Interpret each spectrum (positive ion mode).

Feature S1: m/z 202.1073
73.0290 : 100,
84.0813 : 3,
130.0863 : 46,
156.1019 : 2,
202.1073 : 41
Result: Composition C9H16NO4+; not identified further. Likely class: Carboxylic acids and derivatives. RT 12.3 min.
Peaks: 202.1073 = C9H16NO4+ (precursor) | 130.0863 = C6H12NO2+ (loss of C3H4O2) | 73.0290 = C3H5O2+

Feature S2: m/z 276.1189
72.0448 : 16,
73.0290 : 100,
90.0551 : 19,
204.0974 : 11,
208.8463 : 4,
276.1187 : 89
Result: Composition C10H18N3O6+; not identified further. RT 12.4 min.
Peaks: 276.1187 = C10H18N3O6+ (precursor) | 204.0974 = C7H14N3O4+ (loss of C3H4O2) | 90.0551 = C3H8NO2+ | 73.0290 = C3H5O2+ | 72.0448 = C3H6NO+

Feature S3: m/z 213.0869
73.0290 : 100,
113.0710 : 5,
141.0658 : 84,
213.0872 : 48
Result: C9H13N2O4+; most likely C9H12N2O4 as [M+H]+. No structure assigned. RT 12.3 min.
Peaks: 213.0872 = C9H13N2O4+ (precursor) | 141.0658 = C6H9N2O2+ (loss of C3H4O2) | 113.0710 = C5H9N2O+ | 73.0290 = C3H5O2+

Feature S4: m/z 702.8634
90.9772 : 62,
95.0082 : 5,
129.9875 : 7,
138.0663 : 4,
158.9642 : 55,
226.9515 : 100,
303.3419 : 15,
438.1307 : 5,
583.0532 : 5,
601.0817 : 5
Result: Unknown. RT 12.6 min.

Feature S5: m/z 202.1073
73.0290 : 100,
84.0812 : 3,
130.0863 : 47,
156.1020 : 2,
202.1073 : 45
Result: Composition C9H16NO4+; not identified further. RT 12.7 min.
Peaks: 202.1073 = C9H16NO4+ (precursor) | 130.0863 = C6H12NO2+ (loss of C3H4O2) | 73.0290 = C3H5O2+

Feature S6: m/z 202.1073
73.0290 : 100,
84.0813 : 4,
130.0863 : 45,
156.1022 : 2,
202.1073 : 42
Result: Composition C9H16NO4+; not identified further. RT 12.5 min.
Peaks: 202.1073 = C9H16NO4+ (precursor) | 130.0863 = C6H12NO2+ (loss of C3H4O2) | 73.0290 = C3H5O2+

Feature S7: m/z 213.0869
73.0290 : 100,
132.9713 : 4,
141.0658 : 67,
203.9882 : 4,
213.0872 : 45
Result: C9H13N2O4+; most likely C9H12N2O4 as [M+H]+. No structure assigned. RT 12.6 min.
Peaks: 213.0872 = C9H13N2O4+ (precursor) | 141.0658 = C6H9N2O2+ (loss of C3H4O2) | 73.0290 = C3H5O2+

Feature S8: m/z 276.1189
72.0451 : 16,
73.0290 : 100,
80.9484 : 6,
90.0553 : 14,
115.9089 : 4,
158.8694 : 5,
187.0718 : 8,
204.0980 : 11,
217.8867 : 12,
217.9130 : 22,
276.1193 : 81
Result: Composition C10H18N3O6+; not identified further. RT 12.6 min.
Peaks: 276.1193 = C10H18N3O6+ (precursor) | 204.0980 = C7H14N3O4+ (loss of C3H4O2) | 187.0718 = C7H11N2O4+ (loss of C3H7NO2) | 90.0553 = C3H8NO2+ | 73.0290 = C3H5O2+ | 72.0451 = C3H6NO+

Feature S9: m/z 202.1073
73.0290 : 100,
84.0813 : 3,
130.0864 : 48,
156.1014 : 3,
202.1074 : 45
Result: Composition C9H16NO4+; not identified further. Likely class: Carboxylic acids and derivatives. RT 12.4 min.
Peaks: 202.1074 = C9H16NO4+ (precursor) | 130.0864 = C6H12NO2+ (loss of C3H4O2) | 73.0290 = C3H5O2+

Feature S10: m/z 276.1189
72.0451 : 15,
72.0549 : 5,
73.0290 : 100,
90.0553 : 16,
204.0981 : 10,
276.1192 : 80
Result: Composition C10H18N3O6+; not identified further. RT 12.5 min.
Peaks: 276.1192 = C10H18N3O6+ (precursor) | 204.0981 = C7H14N3O4+ (loss of C3H4O2) | 90.0553 = C3H8NO2+ | 73.0290 = C3H5O2+ | 72.0451 = C3H6NO+

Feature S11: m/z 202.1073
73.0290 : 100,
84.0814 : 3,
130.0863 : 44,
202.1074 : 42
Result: Composition C9H16NO4+; not identified further. RT 12.1 min.
Peaks: 202.1074 = C9H16NO4+ (precursor) | 130.0863 = C6H12NO2+ (loss of C3H4O2) | 73.0290 = C3H5O2+

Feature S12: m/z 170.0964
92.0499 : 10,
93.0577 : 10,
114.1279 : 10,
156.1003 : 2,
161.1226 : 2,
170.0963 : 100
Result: Composition C12H12N+; not identified further. Likely class: Benzene and substituted derivatives. RT 12.1 min.
Peaks: 170.0963 = C12H12N+ (precursor) | 93.0577 = C6H7N+• | 92.0499 = C6H6N+ (loss of C6H6)

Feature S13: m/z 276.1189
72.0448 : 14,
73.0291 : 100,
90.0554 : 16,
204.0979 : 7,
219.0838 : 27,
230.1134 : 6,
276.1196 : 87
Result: Composition C10H18N3O6+; not identified further. RT 12.3 min.
Peaks: 276.1196 = C10H18N3O6+ (precursor) | 230.1134 = C9H16N3O4+ (loss of CH2O2) | 204.0979 = C7H14N3O4+ (loss of C3H4O2) | 90.0554 = C3H8NO2+ | 73.0291 = C3H5O2+ | 72.0448 = C3H6NO+

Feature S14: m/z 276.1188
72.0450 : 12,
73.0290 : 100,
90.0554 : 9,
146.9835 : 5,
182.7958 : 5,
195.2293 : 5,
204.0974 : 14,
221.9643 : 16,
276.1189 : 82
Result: Composition C10H18N3O6+; not identified further. RT 12.1 min.
Peaks: 276.1189 = C10H18N3O6+ (precursor) | 204.0974 = C7H14N3O4+ (loss of C3H4O2) | 90.0554 = C3H8NO2+ | 73.0290 = C3H5O2+ | 72.0450 = C3H6NO+

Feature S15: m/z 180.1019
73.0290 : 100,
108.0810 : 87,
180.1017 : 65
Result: Composition C10H14NO2+; not identified further. RT 12.5 min.
Possible structures for C10H13NO2 [M+H]+ (probability): 3-hydroxy-N-(4-methylphenyl)propanamide, Cc1ccc(NC(=O)CCO)cc1: 0.07 | 5-(3-hydroxypropionyl)-2,3-dihydro-1H-pyrrolizine, O=C(CCO)c1ccc2n1CCC2: 0.03 | something else: 0.90
Peaks: 180.1017 = C10H14NO2+ (precursor) | 108.0810 = C7H10N+ (loss of C3H4O2) | 73.0290 = C3H5O2+

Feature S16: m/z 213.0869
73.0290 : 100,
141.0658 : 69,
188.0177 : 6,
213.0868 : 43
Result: C9H13N2O4+; most likely C9H12N2O4 as [M+H]+. No structure assigned. RT 12.2 min.
Peaks: 213.0868 = C9H13N2O4+ (precursor) | 141.0658 = C6H9N2O2+ (loss of C3H4O2) | 73.0290 = C3H5O2+

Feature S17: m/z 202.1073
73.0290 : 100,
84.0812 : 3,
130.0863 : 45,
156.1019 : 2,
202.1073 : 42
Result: Composition C9H16NO4+; not identified further. RT 12.2 min.
Peaks: 202.1073 = C9H16NO4+ (precursor) | 130.0863 = C6H12NO2+ (loss of C3H4O2) | 73.0290 = C3H5O2+

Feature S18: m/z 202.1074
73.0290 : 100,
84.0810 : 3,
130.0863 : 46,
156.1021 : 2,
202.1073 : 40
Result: Composition C9H16NO4+; not identified further. Likely class: Carboxylic acids and derivatives. RT 12.6 min.
Peaks: 202.1073 = C9H16NO4+ (precursor) | 130.0863 = C6H12NO2+ (loss of C3H4O2) | 73.0290 = C3H5O2+

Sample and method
Source given for the study: environmental samples
Mass spectrometer: Q Exactive
Study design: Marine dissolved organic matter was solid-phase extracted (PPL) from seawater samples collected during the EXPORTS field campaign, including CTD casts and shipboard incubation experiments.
Method: LC-MS/MS positive mode, Q Exactive
Setting: shipboard incubation experiment
Material: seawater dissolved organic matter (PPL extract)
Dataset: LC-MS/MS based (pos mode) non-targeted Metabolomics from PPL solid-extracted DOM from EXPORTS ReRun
Keywords: dom, EXPORTS, Marine Metabolomics
Accession: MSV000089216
